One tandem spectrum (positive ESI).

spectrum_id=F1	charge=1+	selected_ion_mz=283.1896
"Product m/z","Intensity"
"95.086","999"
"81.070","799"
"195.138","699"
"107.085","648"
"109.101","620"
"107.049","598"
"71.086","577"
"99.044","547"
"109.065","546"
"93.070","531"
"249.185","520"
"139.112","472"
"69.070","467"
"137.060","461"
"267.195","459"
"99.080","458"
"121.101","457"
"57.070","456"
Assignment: Ion C16H27O4+, likely [M+H]+ of C16H26O4; structure open. Confidence 0.83. RT 3.9 min.
Peaks:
- 195.138: C12H19O2+ loss of C4H8O2
- 139.112: C9H15O+ loss of C7H12O3
- 137.060: C8H9O2+ loss of C8H18O2
- 109.101: C8H13+ loss of C8H14O4
- 109.065: C7H9O+ loss of C9H18O3
- 107.085: C8H11+ loss of C8H16O4
- 107.049: C7H7O+ loss of C9H20O3
- 99.080: C6H11O+ loss of C10H16O3
- 99.044: C5H7O2+ loss of C11H20O2
- 95.086: C7H11+ loss of C9H16O4
- 93.070: C7H9+ loss of C9H18O4
- 81.070: C6H9+
- 71.086: C5H11+
- 69.070: C5H9+
- 57.070: C4H9+

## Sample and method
Organism or sample type: Homo sapiens
Acquired on: Q Exactive
Method: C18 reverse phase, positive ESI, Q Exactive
Extract: ethanol-water (9:1)
Time: day 7
Material: oral cavity swab
Keywords: SEED, untargeted metabolomics, fecal
Accession: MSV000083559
